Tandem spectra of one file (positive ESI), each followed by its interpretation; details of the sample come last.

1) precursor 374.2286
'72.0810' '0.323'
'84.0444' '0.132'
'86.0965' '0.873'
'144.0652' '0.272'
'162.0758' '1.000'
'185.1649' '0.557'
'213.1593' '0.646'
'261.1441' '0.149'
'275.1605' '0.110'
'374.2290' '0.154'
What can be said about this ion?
C17H32N3O6+; most likely C17H31N3O6 as [M+H]+. No structure assigned. tR 3.8 min.
Peak assignments: m/z 72.0810 C4H10N+ | m/z 84.0444 C4H6NO+ | m/z 86.0965 C5H12N+ | m/z 144.0652 C6H10NO3+ | m/z 162.0758 C6H12NO4+ | m/z 185.1649 C10H21N2O+ (C7H11NO5 lost) | m/z 213.1593 C11H21N2O2+ (C6H11NO4 lost) | m/z 261.1441 C11H21N2O5+ (C6H11NO lost) | m/z 275.1605 C12H23N2O5+ (C5H9NO lost) | m/z 374.2290 C17H32N3O6+ precursor

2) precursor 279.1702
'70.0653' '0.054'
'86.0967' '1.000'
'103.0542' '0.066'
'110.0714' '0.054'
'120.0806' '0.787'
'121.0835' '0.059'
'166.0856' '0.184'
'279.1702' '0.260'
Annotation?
Neutral formula C15H22N2O3 ([M+H]+); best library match H-Leu-Phe-OH, SMILES CC(C)CC(N)C(=O)NC(Cc1ccccc1)C(=O)O. No standard was run, so an isomer is possible. Belongs to Carboxylic acids and derivatives. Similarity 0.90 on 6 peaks. tR 3.8 min.
Peak assignments: m/z 86.0967 C5H12N+ (C10H11NO3 lost) | m/z 103.0542 C8H7+ (C7H16N2O3 lost) | m/z 120.0806 C8H10N+ (C7H13NO3 lost) | m/z 166.0856 C9H12NO2+ (C6H11NO lost) | m/z 279.1702 C15H23N2O3+ precursor

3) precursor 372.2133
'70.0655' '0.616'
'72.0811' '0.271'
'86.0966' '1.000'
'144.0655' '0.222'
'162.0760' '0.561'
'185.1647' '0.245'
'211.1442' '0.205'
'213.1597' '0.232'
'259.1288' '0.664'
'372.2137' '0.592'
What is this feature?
C17H30N3O6+; most likely C17H29N3O6 as [M+H]+. No structure assigned. tR 4.3 min.
Peak assignments: m/z 70.0655 C4H8N+ | m/z 72.0811 C4H10N+ | m/z 86.0966 C5H12N+ | m/z 144.0655 C6H10NO3+ | m/z 162.0760 C6H12NO4+ | m/z 185.1647 C10H21N2O+ (C7H9NO5 lost) | m/z 211.1442 C11H19N2O2+ (C6H11NO4 lost) | m/z 213.1597 C11H21N2O2+ (C6H9NO4 lost) | m/z 259.1288 C11H19N2O5+ (C6H11NO lost) | m/z 372.2137 C17H30N3O6+ precursor

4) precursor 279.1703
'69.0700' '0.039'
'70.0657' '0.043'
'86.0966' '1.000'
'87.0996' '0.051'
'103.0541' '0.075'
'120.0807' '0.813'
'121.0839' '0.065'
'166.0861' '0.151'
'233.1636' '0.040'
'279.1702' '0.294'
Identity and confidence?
Putatively H-Leu-Phe-OH (C15H22N2O3, [M+H]+): CC(C)CC(N)C(=O)NC(Cc1ccccc1)C(=O)O No standard was run, so an isomer is possible. Belongs to Carboxylic acids and derivatives. tR 4.4 min.
Peak assignments: m/z 69.0700 C5H9+ | m/z 70.0657 C4H8N+ | m/z 86.0966 C5H12N+ (C10H11NO3 lost) | m/z 120.0807 C8H10N+ (C7H13NO3 lost) | m/z 166.0861 C9H12NO2+ (C6H11NO lost) | m/z 279.1702 C15H23N2O3+ precursor

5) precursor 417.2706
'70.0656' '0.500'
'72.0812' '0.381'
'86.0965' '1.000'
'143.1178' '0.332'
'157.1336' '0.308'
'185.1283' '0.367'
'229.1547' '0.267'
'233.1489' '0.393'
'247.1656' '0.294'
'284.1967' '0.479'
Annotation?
C19H37N4O6+; most likely C19H36N4O6 as [M+H]+. No structure assigned. Class: Polypeptides. tR 4.5 min.
Peak assignments: m/z 70.0656 C4H8N+ | m/z 72.0812 C4H10N+ | m/z 86.0965 C5H12N+ | m/z 143.1178 C7H15N2O+ | m/z 157.1336 C8H17N2O+ | m/z 185.1283 C9H17N2O2+ | m/z 229.1547 C11H21N2O3+ (C8H16N2O3 lost) | m/z 233.1489 C10H21N2O4+ (C9H16N2O2 lost) | m/z 247.1656 C11H23N2O4+ (C8H14N2O2 lost) | m/z 284.1967 C14H26N3O3+ (C5H11NO3 lost)

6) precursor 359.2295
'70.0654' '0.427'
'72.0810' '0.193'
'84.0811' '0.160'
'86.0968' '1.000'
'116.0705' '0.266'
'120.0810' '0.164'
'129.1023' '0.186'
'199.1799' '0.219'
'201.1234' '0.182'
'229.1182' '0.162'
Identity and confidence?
C16H31N4O5+; most likely C16H30N4O5 as [M+H]+. No structure assigned. Class: Polypeptides. tR 4.5 min.
Peak assignments: m/z 70.0654 C4H8N+ | m/z 72.0810 C4H10N+ | m/z 84.0811 C5H10N+ | m/z 86.0968 C5H12N+ | m/z 116.0705 C5H10NO2+ | m/z 120.0810 C8H10N+ | m/z 129.1023 C6H13N2O+ | m/z 199.1799 C11H23N2O+ (C5H8N2O4 lost) | m/z 201.1234 C9H17N2O3+ (C7H14N2O2 lost) | m/z 229.1182 C10H17N2O4+ (C6H14N2O lost)

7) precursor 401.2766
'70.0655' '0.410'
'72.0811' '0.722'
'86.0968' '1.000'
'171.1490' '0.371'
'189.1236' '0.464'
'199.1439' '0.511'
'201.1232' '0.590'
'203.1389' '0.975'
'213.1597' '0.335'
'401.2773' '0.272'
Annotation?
C19H37N4O5+; most likely C19H36N4O5 as [M+H]+. No structure assigned. Class: Polypeptides. tR 4.5 min.
Peak assignments: m/z 70.0655 C4H8N+ | m/z 72.0811 C4H10N+ | m/z 86.0968 C5H12N+ | m/z 171.1490 C9H19N2O+ | m/z 189.1236 C8H17N2O3+ | m/z 199.1439 C10H19N2O2+ | m/z 201.1232 C9H17N2O3+ | m/z 203.1389 C9H19N2O3+ (C10H18N2O2 lost) | m/z 213.1597 C11H21N2O2+ (C8H16N2O3 lost) | m/z 401.2773 C19H37N4O5+ precursor

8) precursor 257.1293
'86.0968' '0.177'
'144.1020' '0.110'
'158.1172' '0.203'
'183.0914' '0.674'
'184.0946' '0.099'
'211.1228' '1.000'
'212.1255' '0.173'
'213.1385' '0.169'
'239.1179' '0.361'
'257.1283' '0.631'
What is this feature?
Composition C15H17N2O2+; not identified further. tR 4.7 min.
Peak assignments: m/z 86.0968 C5H12N+ (C10H5NO2 lost) | m/z 183.0914 C12H11N2+ (C3H6O2 lost) | m/z 211.1228 C14H15N2+ (CH2O2 lost) | m/z 213.1385 C14H17N2+ (CO2 lost) | m/z 239.1179 C15H15N2O+ (H2O lost) | m/z 257.1283 C15H17N2O2+ precursor

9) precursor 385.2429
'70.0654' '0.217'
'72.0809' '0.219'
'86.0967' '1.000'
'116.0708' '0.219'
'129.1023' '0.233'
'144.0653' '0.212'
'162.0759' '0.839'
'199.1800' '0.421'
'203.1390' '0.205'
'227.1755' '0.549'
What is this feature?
Composition C18H33N4O5+; not identified further. tR 4.8 min.
Peak assignments: m/z 70.0654 C4H8N+ | m/z 72.0809 C4H10N+ | m/z 86.0967 C5H12N+ | m/z 116.0708 C5H10NO2+ | m/z 129.1023 C6H13N2O+ | m/z 144.0653 C6H10NO3+ | m/z 162.0759 C6H12NO4+ | m/z 199.1800 C11H23N2O+ (C7H10N2O4 lost) | m/z 203.1390 C9H19N2O3+ (C9H14N2O2 lost) | m/z 227.1755 C12H23N2O2+ (C6H10N2O3 lost)

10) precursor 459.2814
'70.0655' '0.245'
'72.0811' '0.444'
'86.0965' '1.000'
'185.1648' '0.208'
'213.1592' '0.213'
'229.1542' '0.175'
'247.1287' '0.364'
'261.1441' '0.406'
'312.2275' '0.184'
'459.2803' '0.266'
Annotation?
C21H39N4O7+; most likely C21H38N4O7 as [M+H]+. No structure assigned. tR 4.8 min.
Peak assignments: m/z 70.0655 C4H8N+ | m/z 72.0811 C4H10N+ | m/z 86.0965 C5H12N+ | m/z 185.1648 C10H21N2O+ | m/z 213.1592 C11H21N2O2+ | m/z 229.1542 C11H21N2O3+ | m/z 247.1287 C10H19N2O5+ | m/z 261.1441 C11H21N2O5+ (C10H18N2O2 lost) | m/z 312.2275 C16H30N3O3+ (C5H9NO4 lost) | m/z 459.2803 C21H39N4O7+ precursor

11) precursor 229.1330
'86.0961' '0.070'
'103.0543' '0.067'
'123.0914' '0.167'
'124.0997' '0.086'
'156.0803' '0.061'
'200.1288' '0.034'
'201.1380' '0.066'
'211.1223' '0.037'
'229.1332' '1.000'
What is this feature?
Tentative composition C14H17N2O+. tR 4.8 min.
Peak assignments: m/z 86.0961 C5H12N+ (C9H5NO lost) | m/z 103.0543 C8H7+ (C6H10N2O lost) | m/z 123.0914 C7H11N2+ (C7H6O lost) | m/z 156.0803 C11H10N+ (C3H7NO lost) | m/z 201.1380 C13H17N2+ (CO lost) | m/z 211.1223 C14H15N2+ (H2O lost) | m/z 229.1332 C14H17N2O+ precursor

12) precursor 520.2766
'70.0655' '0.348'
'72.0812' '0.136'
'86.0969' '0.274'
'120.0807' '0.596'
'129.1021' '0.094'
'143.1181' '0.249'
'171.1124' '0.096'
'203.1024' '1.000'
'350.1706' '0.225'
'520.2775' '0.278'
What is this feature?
C25H38N5O7+; most likely C25H37N5O7 as [M+H]+. No structure assigned. Class: Polypeptides. tR 4.8 min.
Peak assignments: m/z 70.0655 C4H8N+ | m/z 72.0812 C4H10N+ | m/z 86.0969 C5H12N+ | m/z 120.0807 C8H10N+ | m/z 129.1021 C6H13N2O+ | m/z 143.1181 C7H15N2O+ | m/z 171.1124 C8H15N2O2+ | m/z 203.1024 C8H15N2O4+ | m/z 350.1706 C17H24N3O5+ (C8H14N2O2 lost) | m/z 520.2775 C25H38N5O7+ precursor
Candidates for C25H37N5O7 [M+H]+, with the chance of each: 0.14 CC(N)C(=O)NC(C(=O)NC(Cc1ccccc1)C(=O)N1CCCC1C(=O)NC(CO)C(=O)O)C(C)C (in silico) | 0.86 none of these

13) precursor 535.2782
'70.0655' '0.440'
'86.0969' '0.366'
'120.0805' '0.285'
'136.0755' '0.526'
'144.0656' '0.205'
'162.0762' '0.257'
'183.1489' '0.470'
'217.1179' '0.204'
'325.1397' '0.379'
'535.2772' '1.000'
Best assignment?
C26H39N4O8+; most likely C26H38N4O8 as [M+H]+. No structure assigned. Class: Polypeptides. tR 4.9 min.
Peak assignments: m/z 70.0655 C4H8N+ | m/z 86.0969 C5H12N+ | m/z 120.0805 C8H10N+ | m/z 136.0755 C8H10NO+ | m/z 144.0656 C6H10NO3+ | m/z 162.0762 C6H12NO4+ | m/z 183.1489 C10H19N2O+ | m/z 217.1179 C9H17N2O4+ | m/z 325.1397 C15H21N2O6+ | m/z 535.2772 C26H39N4O8+ precursor

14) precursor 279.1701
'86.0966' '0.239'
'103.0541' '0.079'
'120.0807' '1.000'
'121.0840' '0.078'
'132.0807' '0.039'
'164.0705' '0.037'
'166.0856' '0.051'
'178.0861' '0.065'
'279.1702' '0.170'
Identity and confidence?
H-Phe-Leu-OH, C15H22N2O3, [M+H]+, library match (level 2). SMILES CC(C)CC(NC(=O)C(N)Cc1ccccc1)C(=O)O The isomer Phenylalanylisoleucine (CCC(C)C(NC(=O)C(N)Cc1ccccc1)C(=O)O) fits about as well. Class: Organic acids and derivatives / Carboxylic acids and derivatives. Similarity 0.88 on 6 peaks. tR 4.9 min.
Peak assignments: m/z 86.0966 C5H12N+ (C10H11NO3 lost) | m/z 103.0541 C8H7+ (C7H16N2O3 lost) | m/z 120.0807 C8H10N+ (C7H13NO3 lost) | m/z 132.0807 C9H10N+ (C6H13NO3 lost) | m/z 279.1702 C15H23N2O3+ precursor

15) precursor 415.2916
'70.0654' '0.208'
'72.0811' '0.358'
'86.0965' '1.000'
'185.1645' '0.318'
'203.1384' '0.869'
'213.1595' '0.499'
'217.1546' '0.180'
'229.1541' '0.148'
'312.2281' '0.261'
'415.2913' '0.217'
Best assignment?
C20H39N4O5+; most likely C20H38N4O5 as [M+H]+. No structure assigned. Class: Polypeptides. tR 5.0 min.
Peak assignments: m/z 70.0654 C4H8N+ | m/z 72.0811 C4H10N+ | m/z 86.0965 C5H12N+ | m/z 185.1645 C10H21N2O+ | m/z 203.1384 C9H19N2O3+ | m/z 213.1595 C11H21N2O2+ | m/z 217.1546 C10H21N2O3+ (C10H18N2O2 lost) | m/z 229.1541 C11H21N2O3+ (C9H18N2O2 lost) | m/z 312.2281 C16H30N3O3+ (C4H9NO2 lost) | m/z 415.2913 C20H39N4O5+ precursor

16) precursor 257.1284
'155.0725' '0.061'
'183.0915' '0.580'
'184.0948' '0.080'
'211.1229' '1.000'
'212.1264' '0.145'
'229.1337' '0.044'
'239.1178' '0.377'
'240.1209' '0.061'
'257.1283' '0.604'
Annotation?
Composition C15H17N2O2+; not identified further. tR 5.1 min.
Peak assignments: m/z 183.0915 C12H11N2+ (C3H6O2 lost) | m/z 211.1229 C14H15N2+ (CH2O2 lost) | m/z 229.1337 C14H17N2O+ (CO lost) | m/z 239.1178 C15H15N2O+ (H2O lost) | m/z 257.1283 C15H17N2O2+ precursor

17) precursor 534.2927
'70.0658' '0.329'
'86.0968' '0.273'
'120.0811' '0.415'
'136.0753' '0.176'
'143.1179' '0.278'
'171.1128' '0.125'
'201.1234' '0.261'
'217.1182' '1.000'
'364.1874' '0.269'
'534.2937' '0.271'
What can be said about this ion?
C26H40N5O7+; most likely C26H39N5O7 as [M+H]+. No structure assigned. Class: Polypeptides. tR 5.1 min.
Peak assignments: m/z 70.0658 C4H8N+ | m/z 86.0968 C5H12N+ | m/z 120.0811 C8H10N+ | m/z 136.0753 C8H10NO+ | m/z 143.1179 C7H15N2O+ | m/z 171.1128 C8H15N2O2+ | m/z 201.1234 C9H17N2O3+ | m/z 217.1182 C9H17N2O4+ | m/z 534.2937 C26H40N5O7+ precursor

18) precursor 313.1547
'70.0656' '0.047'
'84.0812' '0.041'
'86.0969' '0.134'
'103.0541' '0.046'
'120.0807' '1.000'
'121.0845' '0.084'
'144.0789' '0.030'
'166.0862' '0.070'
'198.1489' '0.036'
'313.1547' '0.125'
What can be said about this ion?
Phe-Phe, NC(Cc1ccccc1)C(=O)NC(Cc1ccccc1)C(=O)O or a close isomer (C18H20N2O3, [M+H]+). Class: Carboxylic acids and derivatives. tR 5.2 min.
Peak assignments: m/z 70.0656 C4H8N+ | m/z 84.0812 C5H10N+ | m/z 86.0969 C5H12N+ | m/z 103.0541 C8H7+ | m/z 120.0807 C8H10N+ (C10H11NO3 lost) | m/z 166.0862 C9H12NO2+ (C9H9NO lost) | m/z 313.1547 C18H21N2O3+ precursor
Candidates for C18H20N2O3 [M+H]+, with the chance of each: 0.94 Phe-Phe, NC(Cc1ccccc1)C(=O)NC(Cc1ccccc1)C(=O)O | 0.06 none of these

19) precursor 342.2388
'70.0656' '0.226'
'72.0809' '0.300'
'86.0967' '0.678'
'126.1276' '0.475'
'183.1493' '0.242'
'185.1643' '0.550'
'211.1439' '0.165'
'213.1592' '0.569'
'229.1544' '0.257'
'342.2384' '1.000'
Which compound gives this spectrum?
Composition C17H32N3O4+; not identified further. Class: Carboxylic acids and derivatives. Possibly formed in the source. tR 5.2 min.
Peak assignments: m/z 70.0656 C4H8N+ | m/z 72.0809 C4H10N+ | m/z 86.0967 C5H12N+ | m/z 126.1276 C8H16N+ | m/z 183.1493 C10H19N2O+ (C7H13NO3 lost) | m/z 185.1643 C10H21N2O+ (C7H11NO3 lost) | m/z 211.1439 C11H19N2O2+ (C6H13NO2 lost) | m/z 213.1592 C11H21N2O2+ (C6H11NO2 lost) | m/z 229.1544 C11H21N2O3+ (C6H11NO lost) | m/z 342.2384 C17H32N3O4+ precursor

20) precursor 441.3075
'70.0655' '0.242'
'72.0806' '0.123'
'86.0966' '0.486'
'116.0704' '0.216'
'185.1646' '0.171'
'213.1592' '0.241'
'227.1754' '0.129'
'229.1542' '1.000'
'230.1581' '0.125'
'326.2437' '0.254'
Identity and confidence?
C22H41N4O5+; most likely C22H40N4O5 as [M+H]+. No structure assigned. tR 5.3 min.
Peak assignments: m/z 70.0655 C4H8N+ | m/z 72.0806 C4H10N+ | m/z 86.0966 C5H12N+ | m/z 116.0704 C5H10NO2+ | m/z 185.1646 C10H21N2O+ | m/z 213.1592 C11H21N2O2+ | m/z 227.1754 C12H23N2O2+ | m/z 229.1542 C11H21N2O3+ | m/z 326.2437 C17H32N3O3+ (C5H9NO2 lost)

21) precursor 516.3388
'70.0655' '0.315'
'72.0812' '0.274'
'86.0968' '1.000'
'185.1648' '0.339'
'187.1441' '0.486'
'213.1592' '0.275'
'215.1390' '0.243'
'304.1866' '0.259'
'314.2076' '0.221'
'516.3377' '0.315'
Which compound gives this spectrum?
C24H46N5O7+; most likely C24H45N5O7 as [M+H]+. No structure assigned. tR 5.3 min.
Peak assignments: m/z 70.0655 C4H8N+ | m/z 72.0812 C4H10N+ | m/z 86.0968 C5H12N+ | m/z 185.1648 C10H21N2O+ | m/z 187.1441 C9H19N2O2+ | m/z 213.1592 C11H21N2O2+ | m/z 215.1390 C10H19N2O3+ | m/z 304.1866 C13H26N3O5+ | m/z 314.2076 C15H28N3O4+ | m/z 516.3377 C24H46N5O7+ precursor

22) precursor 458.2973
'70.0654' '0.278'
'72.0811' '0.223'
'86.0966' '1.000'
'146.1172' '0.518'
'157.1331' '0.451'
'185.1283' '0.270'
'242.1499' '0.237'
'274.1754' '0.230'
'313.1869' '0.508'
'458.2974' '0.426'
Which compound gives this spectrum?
C21H40N5O6+; most likely C21H39N5O6 as [M+H]+. No structure assigned. Class: Polypeptides. tR 5.5 min.
Peak assignments: m/z 70.0654 C4H8N+ | m/z 72.0811 C4H10N+ | m/z 86.0966 C5H12N+ | m/z 146.1172 C7H16NO2+ | m/z 157.1331 C8H17N2O+ | m/z 185.1283 C9H17N2O2+ | m/z 242.1499 C11H20N3O3+ | m/z 274.1754 C12H24N3O4+ (C9H16N2O2 lost) | m/z 313.1869 C14H25N4O4+ (C7H15NO2 lost) | m/z 458.2974 C21H40N5O6+ precursor

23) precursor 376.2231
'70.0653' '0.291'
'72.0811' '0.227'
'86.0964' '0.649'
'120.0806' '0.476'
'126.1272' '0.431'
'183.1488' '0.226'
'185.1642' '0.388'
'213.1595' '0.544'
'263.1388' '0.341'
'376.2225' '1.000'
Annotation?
C20H30N3O4+; most likely C20H29N3O4 as [M+H]+. No structure assigned. tR 5.5 min.
Peak assignments: m/z 70.0653 C4H8N+ | m/z 72.0811 C4H10N+ | m/z 86.0964 C5H12N+ | m/z 120.0806 C8H10N+ | m/z 126.1272 C8H16N+ | m/z 183.1488 C10H19N2O+ (C10H11NO3 lost) | m/z 185.1642 C10H21N2O+ (C10H9NO3 lost) | m/z 213.1595 C11H21N2O2+ (C9H9NO2 lost) | m/z 263.1388 C14H19N2O3+ (C6H11NO lost) | m/z 376.2225 C20H30N3O4+ precursor

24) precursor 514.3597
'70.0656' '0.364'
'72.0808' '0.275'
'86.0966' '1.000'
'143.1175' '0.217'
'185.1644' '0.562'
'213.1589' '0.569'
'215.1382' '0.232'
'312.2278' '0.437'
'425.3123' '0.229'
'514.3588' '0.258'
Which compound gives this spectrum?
C25H48N5O6+; most likely C25H47N5O6 as [M+H]+. No structure assigned. tR 5.5 min.
Peak assignments: m/z 70.0656 C4H8N+ | m/z 72.0808 C4H10N+ | m/z 86.0966 C5H12N+ | m/z 143.1175 C7H15N2O+ | m/z 185.1644 C10H21N2O+ | m/z 213.1589 C11H21N2O2+ | m/z 215.1382 C10H19N2O3+ | m/z 312.2278 C16H30N3O3+ | m/z 425.3123 C22H41N4O4+ (C3H7NO2 lost) | m/z 514.3588 C25H48N5O6+ precursor

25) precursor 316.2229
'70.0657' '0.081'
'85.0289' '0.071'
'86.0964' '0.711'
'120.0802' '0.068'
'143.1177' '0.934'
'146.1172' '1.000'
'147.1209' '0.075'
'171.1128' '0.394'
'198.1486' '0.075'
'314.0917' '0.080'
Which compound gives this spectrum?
C15H30N3O4+; most likely C15H29N3O4 as [M+H]+. No structure assigned. tR 5.5 min.
Peak assignments: m/z 70.0657 C4H8N+ | m/z 85.0289 C4H5O2+ | m/z 86.0964 C5H12N+ | m/z 120.0802 C8H10N+ (C7H20N2O4 lost) | m/z 143.1177 C7H15N2O+ (C8H15NO3 lost) | m/z 146.1172 C7H16NO2+ (C8H14N2O2 lost) | m/z 171.1128 C8H15N2O2+ (C7H15NO2 lost) | m/z 198.1486 C11H20NO2+ (C4H10N2O2 lost)

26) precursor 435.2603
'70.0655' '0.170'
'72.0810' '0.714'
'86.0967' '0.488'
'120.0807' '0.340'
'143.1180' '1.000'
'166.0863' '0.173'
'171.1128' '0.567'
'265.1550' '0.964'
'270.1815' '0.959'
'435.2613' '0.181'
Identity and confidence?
C22H35N4O5+; most likely C22H34N4O5 as [M+H]+. No structure assigned. Class: Polypeptides. tR 5.6 min.
Peak assignments: m/z 70.0655 C4H8N+ | m/z 72.0810 C4H10N+ | m/z 86.0967 C5H12N+ | m/z 120.0807 C8H10N+ | m/z 143.1180 C7H15N2O+ | m/z 166.0863 C9H12NO2+ | m/z 171.1128 C8H15N2O2+ | m/z 265.1550 C14H21N2O3+ (C8H14N2O2 lost) | m/z 270.1815 C13H24N3O3+ (C9H11NO2 lost) | m/z 435.2613 C22H35N4O5+ precursor

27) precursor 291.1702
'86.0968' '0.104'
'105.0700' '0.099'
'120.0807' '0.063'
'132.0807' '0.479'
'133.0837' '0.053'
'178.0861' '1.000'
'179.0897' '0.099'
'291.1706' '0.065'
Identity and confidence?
C16H23N2O3+; most likely C16H22N2O3 as [M+H]+. No structure assigned. Class: Carboxylic acids and derivatives. tR 5.6 min.
Peak assignments: m/z 86.0968 C5H12N+ | m/z 105.0700 C8H9+ (C8H14N2O3 lost) | m/z 120.0807 C8H10N+ (C8H13NO3 lost) | m/z 132.0807 C9H10N+ (C7H13NO3 lost) | m/z 178.0861 C10H12NO2+ (C6H11NO lost) | m/z 291.1706 C16H23N2O3+ precursor
Candidates for C16H22N2O3 [M+H]+, with the chance of each: 0.17 CCC(C)C(N)C(=O)N1Cc2ccccc2CC1C(=O)O | 0.12 CC(C)CC(N)C(=O)N1Cc2ccccc2CC1C(=O)O | 0.71 none of these

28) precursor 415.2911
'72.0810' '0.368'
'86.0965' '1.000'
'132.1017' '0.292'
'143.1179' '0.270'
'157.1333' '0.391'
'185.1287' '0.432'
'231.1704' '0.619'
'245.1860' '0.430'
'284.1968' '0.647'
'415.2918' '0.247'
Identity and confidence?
C20H39N4O5+; most likely C20H38N4O5 as [M+H]+. No structure assigned. Class: Polypeptides. tR 5.6 min.
Peak assignments: m/z 72.0810 C4H10N+ | m/z 86.0965 C5H12N+ | m/z 132.1017 C6H14NO2+ | m/z 143.1179 C7H15N2O+ | m/z 157.1333 C8H17N2O+ | m/z 185.1287 C9H17N2O2+ | m/z 231.1704 C11H23N2O3+ (C9H16N2O2 lost) | m/z 245.1860 C12H25N2O3+ (C8H14N2O2 lost) | m/z 284.1968 C14H26N3O3+ (C6H13NO2 lost) | m/z 415.2918 C20H39N4O5+ precursor

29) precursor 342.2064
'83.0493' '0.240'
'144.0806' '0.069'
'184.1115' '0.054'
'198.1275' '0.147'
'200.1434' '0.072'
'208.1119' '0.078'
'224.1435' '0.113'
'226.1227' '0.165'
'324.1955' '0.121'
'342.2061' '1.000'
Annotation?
Tentative composition C21H28NO3+. tR 5.7 min.
Peak assignments: m/z 83.0493 C5H7O+ | m/z 144.0806 C10H10N+ (C11H18O3 lost) | m/z 184.1115 C13H14N+ (C8H14O3 lost) | m/z 198.1275 C14H16N+ (C7H12O3 lost) | m/z 200.1434 C14H18N+ (C7H10O3 lost) | m/z 208.1119 C15H14N+ (C6H14O3 lost) | m/z 224.1435 C16H18N+ (C5H10O3 lost) | m/z 226.1227 C15H16NO+ (C6H12O2 lost) | m/z 324.1955 C21H26NO2+ (H2O lost) | m/z 342.2061 C21H28NO3+ precursor

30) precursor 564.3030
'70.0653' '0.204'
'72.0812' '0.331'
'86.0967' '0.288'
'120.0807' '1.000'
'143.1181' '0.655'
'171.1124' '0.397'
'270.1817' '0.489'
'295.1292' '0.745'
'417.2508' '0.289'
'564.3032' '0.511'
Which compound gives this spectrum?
C27H42N5O8+; most likely C27H41N5O8 as [M+H]+. No structure assigned. Class: Polypeptides. tR 5.7 min.
Peak assignments: m/z 70.0653 C4H8N+ | m/z 72.0812 C4H10N+ | m/z 86.0967 C5H12N+ | m/z 120.0807 C8H10N+ | m/z 143.1181 C7H15N2O+ | m/z 171.1124 C8H15N2O2+ | m/z 270.1817 C13H24N3O3+ | m/z 295.1292 C14H19N2O5+ | m/z 564.3032 C27H42N5O8+ precursor

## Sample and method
Organism or sample type: Melophlus (sponge)
Extract: dichloromethane-methanol (1:1)
Method: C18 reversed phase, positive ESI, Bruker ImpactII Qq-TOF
Material: frozen sponge tissue
Setting: Guam
Dataset: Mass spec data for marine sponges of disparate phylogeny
